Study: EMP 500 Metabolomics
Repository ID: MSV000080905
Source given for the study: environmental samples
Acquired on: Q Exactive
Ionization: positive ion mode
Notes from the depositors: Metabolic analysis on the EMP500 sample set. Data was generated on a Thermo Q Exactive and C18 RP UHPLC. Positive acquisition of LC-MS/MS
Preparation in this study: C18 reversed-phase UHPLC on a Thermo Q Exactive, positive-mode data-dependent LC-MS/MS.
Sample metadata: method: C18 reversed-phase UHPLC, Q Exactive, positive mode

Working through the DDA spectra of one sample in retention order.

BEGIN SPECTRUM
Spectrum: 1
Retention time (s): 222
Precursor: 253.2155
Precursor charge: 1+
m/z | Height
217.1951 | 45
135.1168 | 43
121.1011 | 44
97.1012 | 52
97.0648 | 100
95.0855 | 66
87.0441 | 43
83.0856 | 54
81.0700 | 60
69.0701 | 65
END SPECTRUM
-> Composition C16H29O2+; not identified further.
Peak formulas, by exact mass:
  69.0701 C5H9+ (loss of C11H20O2)
  81.0700 C6H9+ (loss of C10H20O2)
  83.0856 C6H11+ (loss of C10H18O2)
  87.0441 C4H7O2+ (loss of C12H22)
  95.0855 C7H11+ (loss of C9H18O2)
  97.0648 C6H9O+ (loss of C10H20O)
  97.1012 C7H13+ (loss of C9H16O2)
  121.1011 C9H13+ (loss of C7H16O2)
  135.1168 C10H15+ (loss of C6H14O2)
  217.1951 C16H25+ (loss of 2 H2O)

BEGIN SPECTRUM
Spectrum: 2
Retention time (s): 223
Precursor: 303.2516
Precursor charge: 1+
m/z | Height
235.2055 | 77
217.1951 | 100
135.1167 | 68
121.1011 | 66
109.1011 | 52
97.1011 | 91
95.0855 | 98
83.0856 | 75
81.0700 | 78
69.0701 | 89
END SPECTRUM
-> C17H35O4+; most likely C17H34O4 as [M+H]+. No structure assigned.
Candidates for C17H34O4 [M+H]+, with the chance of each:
  methyl 10,16-dihydroxyhexadecanoate, COC(=O)CCCCCCCCC(O)CCCCCCO 0.28
  methyl 9,16-dihydroxyhexadecanoate, COC(=O)CCCCCCCC(O)CCCCCCCO 0.14
  methyl 7,16-dihydroxyhexadecanoate, COC(=O)CCCCCC(O)CCCCCCCCCO 0.04
  methyl 8,16-dihydroxyhexadecanoate, COC(=O)CCCCCCC(O)CCCCCCCCO 0.03
  not listed 0.51
Peak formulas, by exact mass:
  69.0701 C5H9+
  81.0700 C6H9+
  83.0856 C6H11+
  95.0855 C7H11+
  97.1011 C7H13+
  109.1011 C8H13+ (loss of C9H22O4)
  121.1011 C9H13+ (loss of C8H22O4)
  135.1167 C10H15+ (loss of C7H20O4)
  217.1951 C16H25+ (loss of CH10O4)
  235.2055 C16H27O+ (loss of CH8O3)

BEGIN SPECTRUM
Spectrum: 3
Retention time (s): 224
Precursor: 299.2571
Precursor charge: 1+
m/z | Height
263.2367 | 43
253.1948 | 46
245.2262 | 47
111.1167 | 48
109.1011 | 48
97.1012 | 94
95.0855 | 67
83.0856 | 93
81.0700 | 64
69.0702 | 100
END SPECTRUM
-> Composition C18H35O3+; not identified further.
Peak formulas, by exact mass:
  69.0702 C5H9+
  81.0700 C6H9+
  83.0856 C6H11+
  95.0855 C7H11+
  97.1012 C7H13+
  109.1011 C8H13+ (loss of C10H22O3)
  111.1167 C8H15+ (loss of C10H20O3)
  245.2262 C18H29+ (loss of 3 H2O)
  263.2367 C18H31O+ (loss of 2 H2O)

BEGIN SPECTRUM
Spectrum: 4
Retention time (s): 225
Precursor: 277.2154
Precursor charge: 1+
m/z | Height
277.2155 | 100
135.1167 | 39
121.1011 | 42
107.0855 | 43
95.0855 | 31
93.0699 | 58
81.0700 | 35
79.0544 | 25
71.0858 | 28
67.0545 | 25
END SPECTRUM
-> Composition C18H29O2+; not identified further.
Peak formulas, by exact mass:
  67.0545 C5H7+
  71.0858 C5H11+
  79.0544 C6H7+ (loss of C12H22O2)
  81.0700 C6H9+ (loss of C12H20O2)
  93.0699 C7H9+ (loss of C11H20O2)
  95.0855 C7H11+ (loss of C11H18O2)
  107.0855 C8H11+ (loss of C10H18O2)
  121.1011 C9H13+ (loss of C9H16O2)
  135.1167 C10H15+ (loss of C8H14O2)
  277.2155 precursor

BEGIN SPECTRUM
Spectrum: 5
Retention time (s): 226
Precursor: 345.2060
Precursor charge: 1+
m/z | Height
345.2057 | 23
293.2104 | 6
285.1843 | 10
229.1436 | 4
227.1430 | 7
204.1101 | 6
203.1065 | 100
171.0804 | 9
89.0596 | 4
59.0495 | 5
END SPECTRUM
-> Composition C21H29O4+; not identified further.
Peak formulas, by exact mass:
  59.0495 C3H7O+
  171.0804 C12H11O+ (loss of C9H18O3)
  203.1065 C13H15O2+ (loss of C8H14O2)
  227.1430 C16H19O+ (loss of C5H10O3)
  229.1436 C12H21O4+ (loss of C9H8)
  285.1843 C19H25O2+ (loss of C2H4O2)
  345.2057 precursor

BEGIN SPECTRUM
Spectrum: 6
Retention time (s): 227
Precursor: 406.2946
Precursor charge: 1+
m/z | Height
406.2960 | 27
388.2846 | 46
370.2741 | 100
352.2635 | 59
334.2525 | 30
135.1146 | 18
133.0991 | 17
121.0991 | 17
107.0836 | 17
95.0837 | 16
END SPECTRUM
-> Composition C24H40NO4+; not identified further. Another ion of the same compound would help confirm this.
Peak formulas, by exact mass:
  334.2525 C24H32N+ (loss of H8O4)
  352.2635 C24H34NO+ (loss of 3 H2O)
  370.2741 C24H36NO2+ (loss of 2 H2O)
  388.2846 C24H38NO3+ (loss of H2O)
  406.2960 precursor

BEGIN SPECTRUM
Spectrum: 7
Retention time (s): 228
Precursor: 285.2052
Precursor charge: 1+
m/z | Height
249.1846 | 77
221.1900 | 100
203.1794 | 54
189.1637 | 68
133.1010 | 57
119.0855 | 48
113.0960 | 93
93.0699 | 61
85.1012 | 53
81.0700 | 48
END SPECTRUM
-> Composition C16H29O4+; not identified further.
Peak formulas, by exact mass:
  81.0700 C6H9+
  85.1012 C6H13+
  93.0699 C7H9+ (loss of C9H20O4)
  113.0960 C7H13O+ (loss of C9H16O3)
  119.0855 C9H11+ (loss of C7H18O4)
  133.1010 C10H13+ (loss of C6H16O4)
  189.1637 C14H21+ (loss of C2H8O4)
  203.1794 C15H23+ (loss of CH6O4)
  221.1900 C15H25O+ (loss of CH2O2 + H2O)
  249.1846 C16H25O2+ (loss of 2 H2O)

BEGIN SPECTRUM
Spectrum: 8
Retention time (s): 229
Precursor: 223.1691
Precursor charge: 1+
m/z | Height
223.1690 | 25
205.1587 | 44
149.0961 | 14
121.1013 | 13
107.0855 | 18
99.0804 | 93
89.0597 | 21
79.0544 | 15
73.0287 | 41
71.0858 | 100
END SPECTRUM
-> Composition C14H23O2+; not identified further.
Peak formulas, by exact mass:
  71.0858 C5H11+ (loss of C9H12O2)
  73.0287 C3H5O2+ (loss of C11H18)
  79.0544 C6H7+ (loss of C8H16O2)
  99.0804 C6H11O+ (loss of C8H12O)
  107.0855 C8H11+ (loss of C6H12O2)
  121.1013 C9H13+ (loss of C5H10O2)
  149.0961 C10H13O+ (loss of C4H10O)
  205.1587 C14H21O+ (loss of H2O)
  223.1690 precursor

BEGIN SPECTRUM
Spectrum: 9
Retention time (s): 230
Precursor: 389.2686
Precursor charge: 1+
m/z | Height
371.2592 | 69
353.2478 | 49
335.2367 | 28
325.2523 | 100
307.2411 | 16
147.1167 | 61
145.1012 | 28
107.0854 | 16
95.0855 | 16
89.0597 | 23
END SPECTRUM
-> C24H37O4+; most likely C24H36O4 as [M+H]+. No structure assigned.
Candidates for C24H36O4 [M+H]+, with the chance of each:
  3,12-Diketocholanic acid, CC(CCC(=O)O)C1CCC2C3CCC4CC(=O)CCC4(C)C3CC(=O)C12C 0.48
  7,12-Dioxo-5beta-cholan-24-oic acid, CC(CCC(=O)O)C1CCC2C3C(=O)CC4CCCCC4(C)C3CC(=O)C12C 0.04
  CC(CCC(=O)O)C1CCC2C3CCC4CCCC(=O)C4(C)C3CC(=O)C12C 0.04
  3,7-Diketocholanic acid, CC(CCC(=O)O)C1CCC2C3C(=O)CC4CC(=O)CCC4(C)C3CCC12C 0.03
  not listed 0.41
Peak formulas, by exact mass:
  95.0855 C7H11+
  107.0854 C8H11+
  145.1012 C11H13+
  147.1167 C11H15+
  307.2411 C23H31+ (loss of CH6O4)
  325.2523 C23H33O+ (loss of CH2O2 + H2O)
  335.2367 C24H31O+ (loss of 3 H2O)
  353.2478 C24H33O2+ (loss of 2 H2O)
  371.2592 C24H35O3+ (loss of H2O)

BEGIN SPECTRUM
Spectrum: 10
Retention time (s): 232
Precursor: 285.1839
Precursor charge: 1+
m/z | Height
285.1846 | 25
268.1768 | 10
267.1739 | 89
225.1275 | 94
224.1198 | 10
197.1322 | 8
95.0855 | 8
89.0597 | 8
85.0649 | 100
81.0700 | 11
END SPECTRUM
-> Composition C19H25O2+; not identified further.
Peak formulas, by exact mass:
  81.0700 C6H9+
  85.0649 C5H9O+
  95.0855 C7H11+ (loss of C12H14O2)
  197.1322 C15H17+ (loss of C4H8O2)
  224.1198 C16H16O+•
  225.1275 C16H17O+ (loss of C3H8O)
  267.1739 C19H23O+ (loss of H2O)
  285.1846 precursor

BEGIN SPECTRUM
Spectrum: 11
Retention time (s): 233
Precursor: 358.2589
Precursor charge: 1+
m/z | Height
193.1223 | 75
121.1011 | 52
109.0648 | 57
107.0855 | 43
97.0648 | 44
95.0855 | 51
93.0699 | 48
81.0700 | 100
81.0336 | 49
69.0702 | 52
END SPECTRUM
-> C19H36NO5+; most likely C19H32O5 as [M+NH4]+. No structure assigned.
Peak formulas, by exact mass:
  69.0702 C5H9+
  81.0336 C5H5O+
  81.0700 C6H9+
  93.0699 C7H9+
  95.0855 C7H11+
  97.0648 C6H9O+
  107.0855 C8H11+
  109.0648 C7H9O+
  121.1011 C9H13+
  193.1223 C12H17O2+ (loss of C7H19NO3)

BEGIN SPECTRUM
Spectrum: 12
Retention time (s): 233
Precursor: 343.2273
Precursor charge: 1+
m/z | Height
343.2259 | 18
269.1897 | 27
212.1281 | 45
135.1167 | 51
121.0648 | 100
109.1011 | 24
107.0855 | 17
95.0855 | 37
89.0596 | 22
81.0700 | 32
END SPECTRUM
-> C22H31O3+; most likely C22H30O3 as [M+H]+. No structure assigned.
Candidates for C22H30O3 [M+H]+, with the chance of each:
  3-oxo-23,24-bisnorchola-1,4-dien-22-oate, CC(C(=O)O)C1CCC2C3CCC4=CC(=O)C=CC4(C)C3CCC12C 0.39
  CCC(=O)OC1CC2C3CCC4=CC(=O)C=CC4(C)C3CCC2(C)C1 0.09
  boldenone propionate, CCC(=O)OC1CCC2C3CCC4=CC(=O)C=CC4(C)C3CCC12C 0.05
  CCC(=O)OC1CC2=CC(=O)C=CC2(C)C2CCC3(C)CCCC3C12 0.04
  CC12C=CC(=O)C=C1CCC1C2CCC2(C)C(CCC(=O)O)CCC12 0.04
  not listed 0.39
Peak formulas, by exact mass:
  81.0700 C6H9+
  95.0855 C7H11+
  107.0855 C8H11+
  109.1011 C8H13+
  121.0648 C8H9O+
  135.1167 C10H15+
  269.1897 C19H25O+ (loss of C3H6O2)
  343.2259 precursor

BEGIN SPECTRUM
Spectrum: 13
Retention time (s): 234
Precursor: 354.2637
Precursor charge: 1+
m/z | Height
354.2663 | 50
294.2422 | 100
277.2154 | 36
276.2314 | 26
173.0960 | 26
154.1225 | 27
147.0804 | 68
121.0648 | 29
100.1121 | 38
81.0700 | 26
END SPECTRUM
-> Composition C20H36NO4+; not identified further.
Peak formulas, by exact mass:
  81.0700 C6H9+
  100.1121 C6H14N+
  121.0648 C8H9O+
  147.0804 C10H11O+
  154.1225 C9H16NO+
  173.0960 C12H13O+ (loss of C8H23NO3)
  276.2314 C18H30NO+ (loss of C2H6O3)
  277.2154 C18H29O2+ (loss of C2H7NO2)
  294.2422 C18H32NO2+ (loss of C2H4O2)
  354.2663 precursor

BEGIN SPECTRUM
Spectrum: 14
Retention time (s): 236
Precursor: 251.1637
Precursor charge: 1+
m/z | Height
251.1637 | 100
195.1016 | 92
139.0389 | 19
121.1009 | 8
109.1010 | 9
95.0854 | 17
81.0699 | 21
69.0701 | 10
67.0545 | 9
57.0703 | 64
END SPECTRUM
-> Composition C15H23O3+; not identified further.
Peak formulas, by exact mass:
  57.0703 C4H9+ (loss of C11H14O3)
  67.0545 C5H7+ (loss of C10H16O3)
  69.0701 C5H9+ (loss of C10H14O3)
  81.0699 C6H9+ (loss of C9H14O3)
  95.0854 C7H11+ (loss of C8H12O3)
  109.1010 C8H13+ (loss of C7H10O3)
  121.1009 C9H13+ (loss of C6H10O3)
  139.0389 C7H7O3+ (loss of C8H16)
  195.1016 C11H15O3+ (loss of C4H8)
  251.1637 precursor

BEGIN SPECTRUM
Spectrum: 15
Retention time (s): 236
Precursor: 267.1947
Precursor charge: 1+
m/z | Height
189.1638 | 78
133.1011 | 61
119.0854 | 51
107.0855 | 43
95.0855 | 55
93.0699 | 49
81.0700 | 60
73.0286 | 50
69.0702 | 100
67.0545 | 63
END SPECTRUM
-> Composition C16H27O3+; not identified further.
Peak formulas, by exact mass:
  67.0545 C5H7+
  69.0702 C5H9+ (loss of C11H18O3)
  73.0286 C3H5O2+ (loss of C13H22O)
  81.0700 C6H9+ (loss of C10H18O3)
  93.0699 C7H9+ (loss of C9H18O3)
  95.0855 C7H11+ (loss of C9H16O3)
  107.0855 C8H11+ (loss of C8H16O3)
  119.0854 C9H11+ (loss of C7H16O3)
  133.1011 C10H13+ (loss of C6H14O3)
  189.1638 C14H21+ (loss of C2H6O3)

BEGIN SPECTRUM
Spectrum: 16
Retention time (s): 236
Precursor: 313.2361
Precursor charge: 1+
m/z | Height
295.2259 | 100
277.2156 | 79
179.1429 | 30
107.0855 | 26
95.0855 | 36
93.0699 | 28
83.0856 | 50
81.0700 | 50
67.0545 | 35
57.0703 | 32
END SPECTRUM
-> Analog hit: FA 18:2;O3 | [M+H-H2O]+ | delta +2.0157 | +H2. That gives C18H33O4+. Probably two more hydrogens (a reduced form); the site is not known. The scaffold is a hypothesis.
Peak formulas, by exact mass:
  57.0703 C4H9+
  67.0545 C5H7+
  81.0700 C6H9+
  83.0856 C6H11+
  93.0699 C7H9+
  95.0855 C7H11+
  107.0855 C8H11+
  179.1429 C12H19O+ (loss of C6H14O3)
  277.2156 C18H29O2+ (loss of 2 H2O)
  295.2259 C18H31O3+ (loss of H2O)

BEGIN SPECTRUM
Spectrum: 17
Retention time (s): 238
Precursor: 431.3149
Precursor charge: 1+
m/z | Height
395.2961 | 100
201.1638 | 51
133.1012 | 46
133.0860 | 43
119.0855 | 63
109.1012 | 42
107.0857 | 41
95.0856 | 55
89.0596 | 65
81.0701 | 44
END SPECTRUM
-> Composition C27H43O4+; not identified further.
Peak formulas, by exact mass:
  81.0701 C6H9+
  95.0856 C7H11+
  107.0857 C8H11+
  109.1012 C8H13+
  119.0855 C9H11+
  133.1012 C10H13+
  201.1638 C15H21+
  395.2961 C27H39O2+ (loss of 2 H2O)

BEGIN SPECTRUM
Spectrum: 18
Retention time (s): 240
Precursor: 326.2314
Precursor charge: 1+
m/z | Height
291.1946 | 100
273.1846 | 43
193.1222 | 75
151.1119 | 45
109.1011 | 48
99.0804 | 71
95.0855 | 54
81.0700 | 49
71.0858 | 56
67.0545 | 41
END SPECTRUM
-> Composition C18H32NO4+; not identified further.
Peak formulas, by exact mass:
  67.0545 C5H7+
  71.0858 C5H11+
  81.0700 C6H9+
  95.0855 C7H11+
  99.0804 C6H11O+
  109.1011 C8H13+
  151.1119 C10H15O+ (loss of C8H17NO3)
  193.1222 C12H17O2+ (loss of C6H15NO2)
  273.1846 C18H25O2+ (loss of 2 H2O + NH3)
  291.1946 C18H27O3+ (loss of H2O + NH3)

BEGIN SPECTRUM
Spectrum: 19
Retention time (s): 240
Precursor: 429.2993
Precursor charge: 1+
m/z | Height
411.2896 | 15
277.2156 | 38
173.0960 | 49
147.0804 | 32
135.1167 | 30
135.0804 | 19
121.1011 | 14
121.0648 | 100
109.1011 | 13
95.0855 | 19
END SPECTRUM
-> C27H41O4+; most likely C27H40O4 as [M+H]+. No structure assigned.
Peak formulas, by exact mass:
  95.0855 C7H11+
  109.1011 C8H13+
  121.0648 C8H9O+
  121.1011 C9H13+
  135.0804 C9H11O+
  135.1167 C10H15+
  147.0804 C10H11O+
  173.0960 C12H13O+
  277.2156 C18H29O2+ (loss of C9H12O2)
  411.2896 C27H39O3+ (loss of H2O)

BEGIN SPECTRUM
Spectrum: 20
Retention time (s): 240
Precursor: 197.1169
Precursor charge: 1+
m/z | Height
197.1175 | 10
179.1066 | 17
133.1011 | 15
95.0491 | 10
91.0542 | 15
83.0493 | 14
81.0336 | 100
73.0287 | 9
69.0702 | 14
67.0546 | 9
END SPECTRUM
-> Composition C11H17O3+; not identified further.
Peak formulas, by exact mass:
  67.0546 C5H7+ (loss of C6H10O3)
  69.0702 C5H9+ (loss of C6H8O3)
  73.0287 C3H5O2+ (loss of C8H12O)
  81.0336 C5H5O+ (loss of C6H12O2)
  83.0493 C5H7O+ (loss of C6H10O2)
  91.0542 C7H7+ (loss of C4H10O3)
  95.0491 C6H7O+ (loss of C5H10O2)
  133.1011 C10H13+ (loss of CH2O2 + H2O)
  179.1066 C11H15O2+ (loss of H2O)
  197.1175 precursor

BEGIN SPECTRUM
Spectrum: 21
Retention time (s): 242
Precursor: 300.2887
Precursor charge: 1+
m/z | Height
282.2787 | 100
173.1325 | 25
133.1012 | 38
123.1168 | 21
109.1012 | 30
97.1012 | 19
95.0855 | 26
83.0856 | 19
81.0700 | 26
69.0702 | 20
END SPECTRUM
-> C18H38NO2+; most likely C18H37NO2 as [M+H]+. No structure assigned.
Peak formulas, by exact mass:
  69.0702 C5H9+
  81.0700 C6H9+
  83.0856 C6H11+
  95.0855 C7H11+
  97.1012 C7H13+
  109.1012 C8H13+ (loss of C10H25NO2)
  123.1168 C9H15+ (loss of C9H23NO2)
  133.1012 C10H13+ (loss of C8H25NO2)
  282.2787 C18H36NO+ (loss of H2O)

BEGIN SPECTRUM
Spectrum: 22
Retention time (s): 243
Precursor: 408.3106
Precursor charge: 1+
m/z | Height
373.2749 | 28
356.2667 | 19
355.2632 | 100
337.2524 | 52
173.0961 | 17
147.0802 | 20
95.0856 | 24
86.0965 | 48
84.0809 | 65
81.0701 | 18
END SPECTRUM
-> Composition C24H42NO4+; not identified further.
Peak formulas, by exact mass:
  81.0701 C6H9+
  95.0856 C7H11+
  147.0802 C10H11O+
  173.0961 C12H13O+
  337.2524 C24H33O+ (loss of H9NO3)
  355.2632 C24H35O2+ (loss of 2 H2O + NH3)
  373.2749 C24H37O3+ (loss of H2O + NH3)

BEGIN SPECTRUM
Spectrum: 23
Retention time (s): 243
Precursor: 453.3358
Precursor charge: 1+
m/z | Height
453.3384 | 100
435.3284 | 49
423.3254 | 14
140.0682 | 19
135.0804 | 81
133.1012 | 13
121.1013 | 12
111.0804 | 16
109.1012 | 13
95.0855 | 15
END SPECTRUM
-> Composition C30H45O3+; not identified further.
Candidates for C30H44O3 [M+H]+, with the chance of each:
  CC(=CC=CC(C)C1CCC2(C)C3CCC4C(C)(C)C(=O)CCC45CC35CCC12C)C(=O)O 0.07
  CC1(C)CCC2(CO)CCC3(C)C(=CC(=O)C4C5(C)C=CC(=O)C(C)(C)C5CCC43C)C2C1 0.06
  not listed 0.87
Peak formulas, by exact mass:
  95.0855 C7H11+
  109.1012 C8H13+
  111.0804 C7H11O+
  121.1013 C9H13+
  133.1012 C10H13+
  135.0804 C9H11O+
  423.3254 C29H43O2+ (loss of CH2O)
  453.3384 precursor

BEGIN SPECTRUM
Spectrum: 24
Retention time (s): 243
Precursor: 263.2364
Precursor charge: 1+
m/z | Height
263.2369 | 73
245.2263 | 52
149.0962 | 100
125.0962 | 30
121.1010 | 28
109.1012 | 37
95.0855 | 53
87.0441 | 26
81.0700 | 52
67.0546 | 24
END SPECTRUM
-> Composition C18H31O+; not identified further.
Peak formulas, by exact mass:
  67.0546 C5H7+ (loss of C13H24O)
  81.0700 C6H9+ (loss of C12H22O)
  95.0855 C7H11+ (loss of C11H20O)
  109.1012 C8H13+ (loss of C10H18O)
  121.1010 C9H13+ (loss of C9H18O)
  125.0962 C8H13O+ (loss of C10H18)
  149.0962 C10H13O+ (loss of C8H18)
  245.2263 C18H29+ (loss of H2O)
  263.2369 precursor

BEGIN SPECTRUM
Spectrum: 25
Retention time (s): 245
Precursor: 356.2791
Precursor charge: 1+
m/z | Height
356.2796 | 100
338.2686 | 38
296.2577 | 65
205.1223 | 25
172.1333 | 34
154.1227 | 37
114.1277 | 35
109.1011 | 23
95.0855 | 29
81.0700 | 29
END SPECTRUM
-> Composition C20H38NO4+; not identified further.
Peak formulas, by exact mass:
  81.0700 C6H9+
  95.0855 C7H11+
  109.1011 C8H13+
  114.1277 C7H16N+
  154.1227 C9H16NO+
  172.1333 C9H18NO2+ (loss of C11H20O2)
  296.2577 C18H34NO2+ (loss of C2H4O2)
  338.2686 C20H36NO3+ (loss of H2O)
  356.2796 precursor

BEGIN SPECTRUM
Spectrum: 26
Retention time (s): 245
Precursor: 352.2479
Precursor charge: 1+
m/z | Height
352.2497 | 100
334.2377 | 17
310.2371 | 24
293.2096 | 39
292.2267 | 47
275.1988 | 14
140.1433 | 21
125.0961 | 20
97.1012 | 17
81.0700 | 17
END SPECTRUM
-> Composition C20H34NO4+; not identified further.
Peak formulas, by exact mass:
  81.0700 C6H9+
  97.1012 C7H13+
  125.0961 C8H13O+
  140.1433 C9H18N+
  275.1988 C18H27O2+ (loss of C2H7NO2)
  292.2267 C18H30NO2+ (loss of C2H4O2)
  293.2096 C18H29O3+ (loss of C2H5NO)
  310.2371 C18H32NO3+ (loss of C2H2O)
  334.2377 C20H32NO3+ (loss of H2O)
  352.2497 precursor

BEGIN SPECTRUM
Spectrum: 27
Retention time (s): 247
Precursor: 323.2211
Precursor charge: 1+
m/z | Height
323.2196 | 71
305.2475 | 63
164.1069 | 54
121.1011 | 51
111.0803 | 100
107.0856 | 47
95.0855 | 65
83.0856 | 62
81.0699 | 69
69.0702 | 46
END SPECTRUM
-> Composition C19H31O4+; not identified further.
Peak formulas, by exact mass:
  69.0702 C5H9+
  81.0699 C6H9+
  83.0856 C6H11+
  95.0855 C7H11+
  107.0856 C8H11+
  111.0803 C7H11O+
  121.1011 C9H13+
  323.2196 precursor

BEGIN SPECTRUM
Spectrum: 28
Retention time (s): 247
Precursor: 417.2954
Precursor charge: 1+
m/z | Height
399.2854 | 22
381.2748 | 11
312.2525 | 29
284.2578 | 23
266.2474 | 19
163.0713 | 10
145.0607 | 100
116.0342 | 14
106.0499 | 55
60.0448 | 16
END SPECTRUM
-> C21H41N2O6+; most likely C21H40N2O6 as [M+H]+. No structure assigned.
Candidates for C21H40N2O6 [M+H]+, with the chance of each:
  CCCCCCCCCCCCCC(O)CC(=O)NCC(=O)NC(CO)C(=O)O (in silico) 0.15
  CC(C)CCCCCCCCCCC(O)CC(=O)NCC(=O)NC(CO)C(=O)O (in silico) 0.06
  not listed 0.79
Peak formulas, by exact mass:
  60.0448 C2H6NO+
  106.0499 C3H8NO3+
  116.0342 C4H6NO3+
  145.0607 C5H9N2O3+
  163.0713 C5H11N2O4+
  266.2474 C17H32NO+ (loss of C4H9NO5)
  284.2578 C17H34NO2+ (loss of C4H7NO4)
  312.2525 C18H34NO3+ (loss of C3H7NO3)
  381.2748 C21H37N2O4+ (loss of 2 H2O)
  399.2854 C21H39N2O5+ (loss of H2O)

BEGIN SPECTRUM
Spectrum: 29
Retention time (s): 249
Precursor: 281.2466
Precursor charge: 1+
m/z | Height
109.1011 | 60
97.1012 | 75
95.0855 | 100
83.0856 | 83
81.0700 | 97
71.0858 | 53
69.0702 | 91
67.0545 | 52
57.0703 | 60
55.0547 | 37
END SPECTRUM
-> Composition C18H33O2+; not identified further.
Peak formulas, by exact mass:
  55.0547 C4H7+
  57.0703 C4H9+
  67.0545 C5H7+
  69.0702 C5H9+
  71.0858 C5H11+
  81.0700 C6H9+
  83.0856 C6H11+ (loss of C12H22O2)
  95.0855 C7H11+ (loss of C11H22O2)
  97.1012 C7H13+ (loss of C11H20O2)
  109.1011 C8H13+ (loss of C10H20O2)

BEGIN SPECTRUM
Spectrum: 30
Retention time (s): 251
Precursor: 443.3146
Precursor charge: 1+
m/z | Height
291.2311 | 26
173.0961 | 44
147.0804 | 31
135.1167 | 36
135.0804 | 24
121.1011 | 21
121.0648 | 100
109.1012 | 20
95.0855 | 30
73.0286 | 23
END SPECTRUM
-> C28H43O4+; most likely C28H42O4 as [M+H]+. No structure assigned.
Peak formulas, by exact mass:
  73.0286 C3H5O2+
  95.0855 C7H11+
  109.1012 C8H13+
  121.0648 C8H9O+
  121.1011 C9H13+
  135.0804 C9H11O+
  135.1167 C10H15+
  147.0804 C10H11O+
  173.0961 C12H13O+
  291.2311 C19H31O2+ (loss of C9H12O2)

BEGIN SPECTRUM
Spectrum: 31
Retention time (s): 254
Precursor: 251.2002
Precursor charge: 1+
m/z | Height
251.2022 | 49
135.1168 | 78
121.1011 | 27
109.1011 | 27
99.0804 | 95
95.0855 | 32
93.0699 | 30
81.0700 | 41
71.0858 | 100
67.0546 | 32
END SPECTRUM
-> Composition C16H27O2+; not identified further.
Peak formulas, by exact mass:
  67.0546 C5H7+ (loss of C11H20O2)
  71.0858 C5H11+ (loss of C11H16O2)
  81.0700 C6H9+ (loss of C10H18O2)
  93.0699 C7H9+ (loss of C9H18O2)
  95.0855 C7H11+ (loss of C9H16O2)
  99.0804 C6H11O+ (loss of C10H16O)
  109.1011 C8H13+ (loss of C8H14O2)
  121.1011 C9H13+ (loss of C7H14O2)
  135.1168 C10H15+ (loss of C6H12O2)
  251.2022 precursor

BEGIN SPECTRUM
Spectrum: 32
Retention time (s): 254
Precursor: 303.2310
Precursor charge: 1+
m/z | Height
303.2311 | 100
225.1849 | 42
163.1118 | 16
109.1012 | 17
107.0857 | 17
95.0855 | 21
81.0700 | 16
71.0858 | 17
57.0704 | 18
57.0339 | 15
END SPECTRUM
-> Composition C20H31O2+; not identified further.
Peak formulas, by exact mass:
  57.0339 C3H5O+
  57.0704 C4H9+
  71.0858 C5H11+
  81.0700 C6H9+
  95.0855 C7H11+
  107.0857 C8H11+ (loss of C12H20O2)
  109.1012 C8H13+ (loss of C12H18O2)
  163.1118 C11H15O+ (loss of C9H16O)
  225.1849 C14H25O2+ (loss of C6H6)
  303.2311 precursor

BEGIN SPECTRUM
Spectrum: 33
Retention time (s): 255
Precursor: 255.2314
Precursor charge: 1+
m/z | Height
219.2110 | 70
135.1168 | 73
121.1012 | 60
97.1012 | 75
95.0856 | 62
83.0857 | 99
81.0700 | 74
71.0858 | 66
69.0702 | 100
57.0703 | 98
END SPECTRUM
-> Composition C16H31O2+; not identified further. Class: Fatty Acyls.
Peak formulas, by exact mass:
  57.0703 C4H9+ (loss of C12H22O2)
  69.0702 C5H9+ (loss of C11H22O2)
  71.0858 C5H11+ (loss of C11H20O2)
  81.0700 C6H9+ (loss of C10H22O2)
  83.0857 C6H11+ (loss of C10H20O2)
  95.0856 C7H11+ (loss of C9H20O2)
  97.1012 C7H13+ (loss of C9H18O2)
  121.1012 C9H13+ (loss of C7H18O2)
  135.1168 C10H15+ (loss of C6H16O2)
  219.2110 C16H27+ (loss of 2 H2O)

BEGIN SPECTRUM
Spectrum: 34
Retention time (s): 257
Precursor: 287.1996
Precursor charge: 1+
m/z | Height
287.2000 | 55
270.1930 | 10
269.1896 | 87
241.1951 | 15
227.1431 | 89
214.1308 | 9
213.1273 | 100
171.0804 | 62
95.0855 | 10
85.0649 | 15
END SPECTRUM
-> Composition C19H27O2+; not identified further.
Peak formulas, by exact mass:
  85.0649 C5H9O+
  95.0855 C7H11+ (loss of C12H16O2)
  171.0804 C12H11O+ (loss of C7H16O)
  213.1273 C15H17O+ (loss of C4H10O)
  227.1431 C16H19O+ (loss of C3H8O)
  241.1951 C18H25+ (loss of CH2O2)
  269.1896 C19H25O+ (loss of H2O)
  287.2000 precursor

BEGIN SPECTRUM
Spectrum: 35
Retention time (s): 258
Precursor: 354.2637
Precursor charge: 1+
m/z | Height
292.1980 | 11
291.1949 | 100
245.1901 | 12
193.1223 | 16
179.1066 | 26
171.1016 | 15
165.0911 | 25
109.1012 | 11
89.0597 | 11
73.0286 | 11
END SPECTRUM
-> C20H36NO4+; most likely C20H32O4 as [M+NH4]+. No structure assigned.
Candidates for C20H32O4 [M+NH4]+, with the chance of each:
  CCCCCc1ccc(C(=O)CCCCCCCC(=O)OCC)o1 (in silico) 0.11
  not listed 0.89
Peak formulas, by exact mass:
  73.0286 C3H5O2+
  109.1012 C8H13+
  165.0911 C10H13O2+ (loss of C10H23NO2)
  171.1016 C9H15O3+ (loss of C11H21NO)
  179.1066 C11H15O2+ (loss of C9H21NO2)
  193.1223 C12H17O2+ (loss of C8H19NO2)
  245.1901 C17H25O+ (loss of C3H11NO3)
  291.1949 C18H27O3+ (loss of C2H9NO)

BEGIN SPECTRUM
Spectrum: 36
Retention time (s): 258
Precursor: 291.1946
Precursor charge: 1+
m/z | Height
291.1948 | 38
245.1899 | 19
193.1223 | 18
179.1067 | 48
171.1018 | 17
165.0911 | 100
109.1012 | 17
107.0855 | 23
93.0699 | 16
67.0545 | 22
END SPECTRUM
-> Composition C18H27O3+; not identified further.
Peak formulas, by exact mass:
  67.0545 C5H7+
  93.0699 C7H9+ (loss of C11H18O3)
  107.0855 C8H11+ (loss of C10H16O3)
  109.1012 C8H13+ (loss of C10H14O3)
  165.0911 C10H13O2+ (loss of C8H14O)
  171.1018 C9H15O3+ (loss of C9H12)
  179.1067 C11H15O2+ (loss of C7H12O)
  193.1223 C12H17O2+ (loss of C6H10O)
  245.1899 C17H25O+ (loss of CH2O2)
  291.1948 precursor

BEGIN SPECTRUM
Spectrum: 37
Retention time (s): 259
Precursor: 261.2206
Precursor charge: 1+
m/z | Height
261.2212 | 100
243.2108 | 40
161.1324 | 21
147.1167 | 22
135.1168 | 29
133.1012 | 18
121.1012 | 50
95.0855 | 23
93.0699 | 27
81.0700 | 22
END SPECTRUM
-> Composition C18H29O+; not identified further.
Peak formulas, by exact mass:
  81.0700 C6H9+ (loss of C12H20O)
  93.0699 C7H9+ (loss of C11H20O)
  95.0855 C7H11+ (loss of C11H18O)
  121.1012 C9H13+ (loss of C9H16O)
  133.1012 C10H13+ (loss of C8H16O)
  135.1168 C10H15+ (loss of C8H14O)
  147.1167 C11H15+ (loss of C7H14O)
  161.1324 C12H17+ (loss of C6H12O)
  243.2108 C18H27+ (loss of H2O)
  261.2212 precursor

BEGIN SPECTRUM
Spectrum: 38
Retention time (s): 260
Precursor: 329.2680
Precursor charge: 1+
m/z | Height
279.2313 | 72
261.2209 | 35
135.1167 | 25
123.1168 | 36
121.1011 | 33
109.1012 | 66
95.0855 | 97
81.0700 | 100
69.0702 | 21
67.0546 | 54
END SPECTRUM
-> C19H37O4+; most likely C19H36O4 as [M+H]+. No structure assigned.
Peak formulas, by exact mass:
  67.0546 C5H7+
  69.0702 C5H9+
  81.0700 C6H9+
  95.0855 C7H11+
  109.1012 C8H13+
  121.1011 C9H13+
  123.1168 C9H15+
  135.1167 C10H15+ (loss of C9H22O4)
  261.2209 C18H29O+ (loss of CH8O3)
  279.2313 C18H31O2+ (loss of CH6O2)
